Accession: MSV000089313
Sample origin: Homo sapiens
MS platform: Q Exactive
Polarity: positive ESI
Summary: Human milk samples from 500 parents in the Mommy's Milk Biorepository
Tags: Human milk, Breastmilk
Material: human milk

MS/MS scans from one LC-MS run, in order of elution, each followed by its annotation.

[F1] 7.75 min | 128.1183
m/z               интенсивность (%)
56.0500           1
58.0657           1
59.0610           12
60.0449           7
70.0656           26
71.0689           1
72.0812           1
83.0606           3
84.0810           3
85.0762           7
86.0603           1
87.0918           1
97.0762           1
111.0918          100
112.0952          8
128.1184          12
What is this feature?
Composition C6H14N3+; not identified further. Estimated probability 1.00.
Candidates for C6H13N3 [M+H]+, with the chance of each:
- 2-(2-methyl-4,5-dihydroimidazol-1-yl)ethanamine, CC1=NCCN1CCN 0.10
- none of these 0.90
Annotated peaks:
- 128.1184 C6H14N3+ precursor
- 111.0918 C6H11N2+
- 85.0762 C4H9N2+
- 70.0656 C4H8N+
- 59.0610 C2H7N2+

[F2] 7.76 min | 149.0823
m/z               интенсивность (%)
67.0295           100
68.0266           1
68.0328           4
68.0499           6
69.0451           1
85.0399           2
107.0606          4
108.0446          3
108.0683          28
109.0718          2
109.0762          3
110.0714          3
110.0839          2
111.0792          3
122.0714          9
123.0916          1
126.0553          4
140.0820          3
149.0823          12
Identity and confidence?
Composition C7H9N4+; not identified further. Estimated probability 1.00.
Annotated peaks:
- 149.0823 C7H9N4+ precursor
- 122.0714 C6H8N3+
- 108.0683 C6H8N2+•
- 107.0606 C6H7N2+
- 68.0499 C4H6N+
- 67.0295 C3H3N2+

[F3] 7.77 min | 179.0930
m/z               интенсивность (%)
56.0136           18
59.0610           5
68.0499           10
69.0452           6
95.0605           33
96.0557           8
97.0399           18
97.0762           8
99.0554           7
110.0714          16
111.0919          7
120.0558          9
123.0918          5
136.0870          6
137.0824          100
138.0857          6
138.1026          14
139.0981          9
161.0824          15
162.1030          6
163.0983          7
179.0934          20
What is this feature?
Composition C8H11N4O+; not identified further. Estimated probability 0.96.
Annotated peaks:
- 179.0934 C8H11N4O+ precursor
- 161.0824 C8H9N4+
- 137.0824 C6H9N4+
- 136.0870 C7H10N3+
- 123.0918 C7H11N2+
- 120.0558 C6H6N3+
- 111.0919 C6H11N2+
- 110.0714 C5H8N3+
- 99.0554 C4H7N2O+
- 97.0762 C5H9N2+
- 97.0399 C4H5N2O+
- 96.0557 C4H6N3+
- 95.0605 C5H7N2+
- 69.0452 C3H5N2+
- 68.0499 C4H6N+
- 59.0610 C2H7N2+
- 56.0136 C2H2NO+

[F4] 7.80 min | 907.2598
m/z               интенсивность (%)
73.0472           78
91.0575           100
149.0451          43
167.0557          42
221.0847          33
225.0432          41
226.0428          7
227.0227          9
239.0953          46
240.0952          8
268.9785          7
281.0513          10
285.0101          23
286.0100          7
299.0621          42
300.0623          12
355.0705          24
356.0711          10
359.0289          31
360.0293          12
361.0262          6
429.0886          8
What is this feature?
Not annotated.

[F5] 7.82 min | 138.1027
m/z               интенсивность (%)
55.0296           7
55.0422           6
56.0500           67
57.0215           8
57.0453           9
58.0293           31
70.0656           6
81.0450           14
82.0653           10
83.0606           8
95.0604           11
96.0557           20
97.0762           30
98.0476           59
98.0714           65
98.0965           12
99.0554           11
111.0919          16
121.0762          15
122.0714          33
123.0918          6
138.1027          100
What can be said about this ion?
Composition C7H12N3+; not identified further. Estimated probability 0.98.
Annotated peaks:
- 138.1027 C7H12N3+ precursor
- 122.0714 C6H8N3+
- 121.0762 C7H9N2+
- 111.0919 C6H11N2+
- 98.0965 C6H12N+
- 98.0714 C4H8N3+
- 97.0762 C5H9N2+
- 96.0557 C4H6N3+
- 95.0604 C5H7N2+
- 83.0606 C4H7N2+
- 82.0653 C5H8N+
- 81.0450 C4H5N2+
- 70.0656 C4H8N+
- 57.0453 C2H5N2+
- 56.0500 C3H6N+
- 55.0296 C2H3N2+

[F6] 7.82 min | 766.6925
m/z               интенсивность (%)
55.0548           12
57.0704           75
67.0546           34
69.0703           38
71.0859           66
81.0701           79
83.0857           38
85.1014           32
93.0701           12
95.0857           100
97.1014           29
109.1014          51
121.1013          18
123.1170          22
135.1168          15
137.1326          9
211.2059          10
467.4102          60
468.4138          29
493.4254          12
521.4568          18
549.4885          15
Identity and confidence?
Level 3: TG 44:1 | C47H88O6 | [M+NH4]+. Sum composition; the individual chains are not resolved.
Annotated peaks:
- 549.4885 C35H65O4+
- 521.4568 C33H61O4+
- 493.4254 C31H57O4+
- 467.4102 C29H55O4+
- 211.2059 C14H27O+
- 137.1326 C10H17+
- 135.1168 C10H15+
- 123.1170 C9H15+
- 121.1013 C9H13+
- 109.1014 C8H13+
- 97.1014 C7H13+
- 95.0857 C7H11+
- 93.0701 C7H9+
- 85.1014 C6H13+
- 83.0857 C6H11+
- 81.0701 C6H9+
- 71.0859 C5H11+
- 69.0703 C5H9+
- 67.0546 C5H7+
- 57.0704 C4H9+
- 55.0548 C4H7+

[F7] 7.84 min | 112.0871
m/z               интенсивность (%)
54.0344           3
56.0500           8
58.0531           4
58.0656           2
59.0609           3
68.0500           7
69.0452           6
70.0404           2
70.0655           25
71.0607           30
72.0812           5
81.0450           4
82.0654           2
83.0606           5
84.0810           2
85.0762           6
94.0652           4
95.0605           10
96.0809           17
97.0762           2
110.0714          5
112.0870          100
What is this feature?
Composition C5H10N3+; not identified further. Estimated probability 1.00.
Annotated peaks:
- 112.0870 C5H10N3+ precursor
- 95.0605 C5H7N2+
- 85.0762 C4H9N2+
- 83.0606 C4H7N2+
- 81.0450 C4H5N2+
- 72.0812 C4H10N+
- 71.0607 C3H7N2+
- 70.0655 C4H8N+
- 69.0452 C3H5N2+
- 68.0500 C4H6N+
- 59.0609 C2H7N2+
- 58.0656 C3H8N+
- 56.0500 C3H6N+
- 54.0344 C3H4N+

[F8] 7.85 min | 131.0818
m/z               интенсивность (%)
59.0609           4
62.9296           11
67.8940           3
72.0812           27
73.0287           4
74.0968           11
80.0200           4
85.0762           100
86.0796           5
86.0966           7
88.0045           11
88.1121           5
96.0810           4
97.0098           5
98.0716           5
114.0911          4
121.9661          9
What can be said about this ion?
Likely formula C5H10N2O2 ([M+H]+, ion C5H11N2O2+). Class: Carboxylic acids and derivatives. Estimated probability 0.96.
Candidates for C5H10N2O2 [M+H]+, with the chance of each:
- 5-methylpyrazolidine-3-carboxylic acid, CC1CC(C(=O)O)NN1 0.40
- O=C(O)C1CCCNN1 0.12
- 2-(ethyldiazenyl)propanoic acid, CCN=NC(C)C(=O)O 0.08
- piperazine-2-carboxylic acid, O=C(O)C1CNCCN1 0.06
- 1-amino-l-proline, NN1CCCC1C(=O)O 0.05
- none of these 0.29
Annotated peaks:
- 85.0762 C4H9N2+
- 73.0287 C3H5O2+
- 72.0812 C4H10N+

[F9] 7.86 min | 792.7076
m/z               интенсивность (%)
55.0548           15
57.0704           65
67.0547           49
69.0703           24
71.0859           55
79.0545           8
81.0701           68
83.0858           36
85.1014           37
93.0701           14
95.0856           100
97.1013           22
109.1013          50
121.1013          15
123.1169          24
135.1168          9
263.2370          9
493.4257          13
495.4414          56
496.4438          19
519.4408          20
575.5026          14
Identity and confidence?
Lipid: TG 46:2 (C49H90O6, [M+NH4]+).
Annotated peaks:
- 575.5026 C37H67O4+
- 519.4408 C33H59O4+
- 495.4414 C31H59O4+
- 493.4257 C31H57O4+
- 263.2370 C18H31O+
- 135.1168 C10H15+
- 123.1169 C9H15+
- 121.1013 C9H13+
- 109.1013 C8H13+
- 97.1013 C7H13+
- 95.0856 C7H11+
- 93.0701 C7H9+
- 85.1014 C6H13+
- 83.0858 C6H11+
- 81.0701 C6H9+
- 79.0545 C6H7+
- 71.0859 C5H11+
- 69.0703 C5H9+
- 67.0547 C5H7+
- 57.0704 C4H9+
- 55.0548 C4H7+

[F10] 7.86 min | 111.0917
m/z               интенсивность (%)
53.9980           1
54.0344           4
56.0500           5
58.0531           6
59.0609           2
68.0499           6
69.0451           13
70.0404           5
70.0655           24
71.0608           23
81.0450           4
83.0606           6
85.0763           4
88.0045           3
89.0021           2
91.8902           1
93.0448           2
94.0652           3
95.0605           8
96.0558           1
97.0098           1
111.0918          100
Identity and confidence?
Composition C6H11N2+; not identified further. Estimated probability 1.00.
Annotated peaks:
- 111.0918 C6H11N2+ precursor
- 95.0605 C5H7N2+
- 94.0652 C6H8N+
- 85.0763 C4H9N2+
- 83.0606 C4H7N2+
- 81.0450 C4H5N2+
- 71.0608 C3H7N2+
- 70.0655 C4H8N+
- 69.0451 C3H5N2+
- 68.0499 C4H6N+
- 59.0609 C2H7N2+
- 56.0500 C3H6N+
- 54.0344 C3H4N+

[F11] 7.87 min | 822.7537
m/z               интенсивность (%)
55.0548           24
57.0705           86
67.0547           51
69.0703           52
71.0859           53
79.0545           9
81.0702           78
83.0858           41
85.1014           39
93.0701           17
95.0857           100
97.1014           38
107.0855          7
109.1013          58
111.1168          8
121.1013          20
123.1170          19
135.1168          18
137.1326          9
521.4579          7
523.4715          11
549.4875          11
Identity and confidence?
Best ion formula, uncertain: C51H100NO6+.
Annotated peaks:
- 549.4875 C35H65O4+
- 523.4715 C33H63O4+
- 521.4579 C33H61O4+
- 137.1326 C10H17+
- 135.1168 C10H15+
- 123.1170 C9H15+
- 121.1013 C9H13+
- 111.1168 C8H15+
- 109.1013 C8H13+
- 107.0855 C8H11+
- 97.1014 C7H13+
- 95.0857 C7H11+
- 93.0701 C7H9+
- 85.1014 C6H13+
- 83.0858 C6H11+
- 81.0702 C6H9+
- 79.0545 C6H7+
- 71.0859 C5H11+
- 69.0703 C5H9+
- 67.0547 C5H7+
- 57.0705 C4H9+
- 55.0548 C4H7+

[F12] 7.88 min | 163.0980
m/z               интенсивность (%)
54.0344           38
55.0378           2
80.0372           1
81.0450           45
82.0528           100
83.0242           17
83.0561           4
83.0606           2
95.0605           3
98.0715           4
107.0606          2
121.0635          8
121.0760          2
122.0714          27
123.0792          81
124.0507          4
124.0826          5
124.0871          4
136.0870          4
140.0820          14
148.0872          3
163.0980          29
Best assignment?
Composition C8H11N4+; not identified further. Estimated probability 1.00.
Annotated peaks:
- 163.0980 C8H11N4+ precursor
- 124.0871 C6H10N3+
- 123.0792 C6H9N3+•
- 122.0714 C6H8N3+
- 81.0450 C4H5N2+
- 54.0344 C3H4N+

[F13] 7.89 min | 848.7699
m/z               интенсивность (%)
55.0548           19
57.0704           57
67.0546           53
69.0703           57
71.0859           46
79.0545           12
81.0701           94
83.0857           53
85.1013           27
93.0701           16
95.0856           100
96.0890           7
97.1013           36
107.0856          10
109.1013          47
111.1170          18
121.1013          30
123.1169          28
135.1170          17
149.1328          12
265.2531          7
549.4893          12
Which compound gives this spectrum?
Best ion formula, uncertain: C53H102NO6+.
Annotated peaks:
- 549.4893 C35H65O4+
- 265.2531 C18H33O+
- 149.1328 C11H17+
- 135.1170 C10H15+
- 123.1169 C9H15+
- 121.1013 C9H13+
- 111.1170 C8H15+
- 109.1013 C8H13+
- 107.0856 C8H11+
- 97.1013 C7H13+
- 95.0856 C7H11+
- 93.0701 C7H9+
- 85.1013 C6H13+
- 83.0857 C6H11+
- 81.0701 C6H9+
- 79.0545 C6H7+
- 71.0859 C5H11+
- 69.0703 C5H9+
- 67.0546 C5H7+
- 57.0704 C4H9+
- 55.0548 C4H7+

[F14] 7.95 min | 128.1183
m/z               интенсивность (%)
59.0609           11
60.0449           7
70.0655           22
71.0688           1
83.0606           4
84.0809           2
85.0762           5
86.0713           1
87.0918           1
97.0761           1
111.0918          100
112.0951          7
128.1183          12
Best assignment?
Composition C6H14N3+; not identified further. Estimated probability 1.00.
Candidates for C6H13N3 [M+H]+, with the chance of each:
- 2-(2-methyl-4,5-dihydroimidazol-1-yl)ethanamine, CC1=NCCN1CCN 0.10
- none of these 0.90
Annotated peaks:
- 128.1183 C6H14N3+ precursor
- 111.0918 C6H11N2+
- 85.0762 C4H9N2+
- 83.0606 C4H7N2+
- 70.0655 C4H8N+
- 59.0609 C2H7N2+

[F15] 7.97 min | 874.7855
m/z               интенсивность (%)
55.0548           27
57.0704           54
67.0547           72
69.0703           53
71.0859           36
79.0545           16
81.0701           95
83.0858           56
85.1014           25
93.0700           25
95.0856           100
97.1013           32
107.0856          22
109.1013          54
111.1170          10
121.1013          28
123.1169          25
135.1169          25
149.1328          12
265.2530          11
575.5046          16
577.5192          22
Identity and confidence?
Lipid: TG 52:3 (C55H100O6, [M+NH4]+). Only the total of carbons and double bonds is known.
Annotated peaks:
- 577.5192 C37H69O4+
- 575.5046 C37H67O4+
- 265.2530 C18H33O+
- 149.1328 C11H17+
- 135.1169 C10H15+
- 123.1169 C9H15+
- 121.1013 C9H13+
- 111.1170 C8H15+
- 109.1013 C8H13+
- 107.0856 C8H11+
- 97.1013 C7H13+
- 95.0856 C7H11+
- 93.0700 C7H9+
- 85.1014 C6H13+
- 83.0858 C6H11+
- 81.0701 C6H9+
- 79.0545 C6H7+
- 71.0859 C5H11+
- 69.0703 C5H9+
- 67.0547 C5H7+
- 57.0704 C4H9+
- 55.0548 C4H7+

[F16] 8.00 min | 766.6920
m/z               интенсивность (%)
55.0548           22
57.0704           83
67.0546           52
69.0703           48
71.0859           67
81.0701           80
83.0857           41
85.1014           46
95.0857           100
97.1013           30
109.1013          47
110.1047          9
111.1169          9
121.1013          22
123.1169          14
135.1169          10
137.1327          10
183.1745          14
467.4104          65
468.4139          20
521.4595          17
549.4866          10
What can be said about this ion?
Lipid: TG 44:1 (C47H88O6, [M+NH4]+). Sum composition; the individual chains are not resolved.
Annotated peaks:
- 467.4104 C29H55O4+
- 183.1745 C12H23O+
- 137.1327 C10H17+
- 135.1169 C10H15+
- 123.1169 C9H15+
- 121.1013 C9H13+
- 111.1169 C8H15+
- 109.1013 C8H13+
- 97.1013 C7H13+
- 95.0857 C7H11+
- 85.1014 C6H13+
- 83.0857 C6H11+
- 81.0701 C6H9+
- 71.0859 C5H11+
- 69.0703 C5H9+
- 67.0546 C5H7+
- 57.0704 C4H9+
- 55.0548 C4H7+

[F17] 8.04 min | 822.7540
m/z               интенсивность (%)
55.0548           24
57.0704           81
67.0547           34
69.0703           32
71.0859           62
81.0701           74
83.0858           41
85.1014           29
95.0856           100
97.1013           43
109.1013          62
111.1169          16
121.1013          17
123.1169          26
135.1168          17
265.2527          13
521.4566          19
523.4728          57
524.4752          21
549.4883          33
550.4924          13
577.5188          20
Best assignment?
triacylglycerol; TG 48:1; C51H96O6; [M+NH4]+.
Annotated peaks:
- 577.5188 C37H69O4+
- 549.4883 C35H65O4+
- 523.4728 C33H63O4+
- 521.4566 C33H61O4+
- 265.2527 C18H33O+
- 135.1168 C10H15+
- 123.1169 C9H15+
- 121.1013 C9H13+
- 111.1169 C8H15+
- 109.1013 C8H13+
- 97.1013 C7H13+
- 95.0856 C7H11+
- 85.1014 C6H13+
- 83.0858 C6H11+
- 81.0701 C6H9+
- 71.0859 C5H11+
- 69.0703 C5H9+
- 67.0547 C5H7+
- 57.0704 C4H9+
- 55.0548 C4H7+

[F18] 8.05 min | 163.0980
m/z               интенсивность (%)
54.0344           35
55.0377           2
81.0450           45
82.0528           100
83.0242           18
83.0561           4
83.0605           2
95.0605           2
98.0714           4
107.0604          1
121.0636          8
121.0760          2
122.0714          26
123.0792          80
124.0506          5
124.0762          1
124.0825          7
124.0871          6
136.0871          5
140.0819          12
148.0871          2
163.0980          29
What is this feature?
Composition C8H11N4+; not identified further. Estimated probability 1.00.
Annotated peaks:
- 163.0980 C8H11N4+ precursor
- 136.0871 C7H10N3+
- 124.0871 C6H10N3+
- 123.0792 C6H9N3+•
- 122.0714 C6H8N3+
- 81.0450 C4H5N2+
- 54.0344 C3H4N+

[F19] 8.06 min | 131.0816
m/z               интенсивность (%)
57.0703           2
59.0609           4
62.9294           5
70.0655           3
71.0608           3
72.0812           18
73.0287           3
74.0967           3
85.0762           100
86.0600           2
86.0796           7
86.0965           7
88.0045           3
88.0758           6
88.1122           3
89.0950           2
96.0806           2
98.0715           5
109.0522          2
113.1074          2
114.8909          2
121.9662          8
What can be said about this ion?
Likely formula C5H10N2O2 ([M+H]+, ion C5H11N2O2+). Class: Carboxylic acids and derivatives. Estimated probability 0.91.
Candidates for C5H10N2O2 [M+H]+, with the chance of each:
- 5-methylpyrazolidine-3-carboxylic acid, CC1CC(C(=O)O)NN1 0.07
- O=C(O)C1CCCNN1 0.06
- 2-(1-aminoethylideneamino)propanoic acid, CC(N)=NC(C)C(=O)O 0.03
- none of these 0.84
Annotated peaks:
- 88.0758 C4H10NO+
- 85.0762 C4H9N2+
- 72.0812 C4H10N+
- 59.0609 C2H7N2+

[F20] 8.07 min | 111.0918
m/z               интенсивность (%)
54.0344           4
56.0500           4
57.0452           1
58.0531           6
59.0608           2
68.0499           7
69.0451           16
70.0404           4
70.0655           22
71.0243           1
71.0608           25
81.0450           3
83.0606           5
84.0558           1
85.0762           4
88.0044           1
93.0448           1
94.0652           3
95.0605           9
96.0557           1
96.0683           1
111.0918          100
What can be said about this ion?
Composition C6H11N2+; not identified further. Estimated probability 1.00.
Annotated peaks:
- 111.0918 C6H11N2+ precursor
- 95.0605 C5H7N2+
- 94.0652 C6H8N+
- 85.0762 C4H9N2+
- 83.0606 C4H7N2+
- 81.0450 C4H5N2+
- 71.0608 C3H7N2+
- 70.0655 C4H8N+
- 69.0451 C3H5N2+
- 68.0499 C4H6N+
- 59.0608 C2H7N2+
- 56.0500 C3H6N+
- 54.0344 C3H4N+

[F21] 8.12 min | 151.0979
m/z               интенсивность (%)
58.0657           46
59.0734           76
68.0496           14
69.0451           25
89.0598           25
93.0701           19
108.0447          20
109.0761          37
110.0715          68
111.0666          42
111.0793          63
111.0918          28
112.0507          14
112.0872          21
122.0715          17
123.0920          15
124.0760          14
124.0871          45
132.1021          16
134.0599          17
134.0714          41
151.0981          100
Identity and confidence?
Best ion formula, uncertain: C7H11N4+. Estimated probability 0.63.
Annotated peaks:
- 151.0981 C7H11N4+ precursor
- 134.0714 C7H8N3+
- 124.0871 C6H10N3+
- 122.0715 C6H8N3+
- 112.0872 C5H10N3+
- 111.0918 C6H11N2+
- 111.0666 C4H7N4+
- 110.0715 C5H8N3+
- 109.0761 C6H9N2+
- 69.0451 C3H5N2+
- 68.0496 C4H6N+
- 58.0657 C3H8N+

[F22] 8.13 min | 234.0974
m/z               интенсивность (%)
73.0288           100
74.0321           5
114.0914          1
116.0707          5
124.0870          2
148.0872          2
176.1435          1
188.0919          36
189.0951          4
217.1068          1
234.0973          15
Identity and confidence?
Composition C9H16NO6+; not identified further. Class: Carboxylic acids and derivatives. Estimated probability 0.99.
Candidates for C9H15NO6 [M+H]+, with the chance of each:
- 2-[bis(2-formyloxyethyl)amino]ethyl formate, O=COCCN(CCOC=O)CCOC=O 0.42
- 3-[bis(2-formyloxyethyl)amino]propanoic acid, O=COCCN(CCOC=O)CCC(=O)O 0.05
- 3-[bis(2-carboxyethyl)amino]propanoic acid, O=C(O)CCN(CCC(=O)O)CCC(=O)O 0.04
- none of these 0.49
Annotated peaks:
- 234.0973 C9H16NO6+ precursor
- 188.0919 C8H14NO4+
- 116.0707 C5H10NO2+
- 73.0288 C3H5O2+

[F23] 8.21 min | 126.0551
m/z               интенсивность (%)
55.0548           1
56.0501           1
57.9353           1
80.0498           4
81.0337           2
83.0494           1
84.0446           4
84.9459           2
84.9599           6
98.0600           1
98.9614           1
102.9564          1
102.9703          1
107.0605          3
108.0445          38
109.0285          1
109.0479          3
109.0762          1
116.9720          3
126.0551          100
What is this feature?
Likely formula C6H7NO2 ([M+H]+, ion C6H8NO2+). Class: Phenols. Estimated probability 0.94.
Candidates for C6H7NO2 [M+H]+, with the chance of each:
- 4-aminobenzene-1,3-diol, Nc1ccc(O)cc1O 0.07
- 4-Aminocatechol, Nc1ccc(O)c(O)c1 0.07
- 3-aminobenzene-1,2-diol, Nc1cccc(O)c1O 0.07
- 2-aminobenzene-1,3-diol, Nc1c(O)cccc1O 0.05
- aminohydroquinone, Nc1cc(O)ccc1O 0.04
- none of these 0.70
Annotated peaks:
- 126.0551 C6H8NO2+ precursor
- 108.0445 C6H6NO+
- 84.0446 C4H6NO+
- 81.0337 C5H5O+
- 80.0498 C5H6N+

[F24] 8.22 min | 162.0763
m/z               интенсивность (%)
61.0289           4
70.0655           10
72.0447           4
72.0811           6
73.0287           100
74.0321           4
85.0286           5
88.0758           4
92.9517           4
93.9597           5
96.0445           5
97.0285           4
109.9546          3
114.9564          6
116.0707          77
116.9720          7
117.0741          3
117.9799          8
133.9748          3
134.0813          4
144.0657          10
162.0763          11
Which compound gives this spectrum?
Composition C6H12NO4+; not identified further. Class: Carboxylic acids and derivatives. Estimated probability 1.00.
Annotated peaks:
- 162.0763 C6H12NO4+ precursor
- 144.0657 C6H10NO3+
- 134.0813 C5H12NO3+
- 116.0707 C5H10NO2+
- 97.0285 C5H5O2+
- 96.0445 C5H6NO+
- 88.0758 C4H10NO+
- 85.0286 C4H5O2+
- 73.0287 C3H5O2+
- 72.0811 C4H10N+
- 72.0447 C3H6NO+
- 70.0655 C4H8N+
- 61.0289 C2H5O2+

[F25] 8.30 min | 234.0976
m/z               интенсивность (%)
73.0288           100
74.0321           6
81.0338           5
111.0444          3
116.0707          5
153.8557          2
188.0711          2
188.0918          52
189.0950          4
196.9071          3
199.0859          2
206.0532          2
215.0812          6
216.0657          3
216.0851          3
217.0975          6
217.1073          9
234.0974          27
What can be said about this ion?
Composition C9H16NO6+; not identified further. Class: Carboxylic acids and derivatives. Estimated probability 0.99.
Candidates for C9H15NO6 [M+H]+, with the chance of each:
- 2-[bis(2-formyloxyethyl)amino]ethyl formate, O=COCCN(CCOC=O)CCOC=O 0.42
- 3-[bis(2-formyloxyethyl)amino]propanoic acid, O=COCCN(CCOC=O)CCC(=O)O 0.05
- 3-[bis(2-carboxyethyl)amino]propanoic acid, O=C(O)CCN(CCC(=O)O)CCC(=O)O 0.04
- none of these 0.49
Annotated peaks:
- 234.0974 C9H16NO6+ precursor
- 188.0918 C8H14NO4+
- 116.0707 C5H10NO2+
- 81.0338 C5H5O+
- 73.0288 C3H5O2+
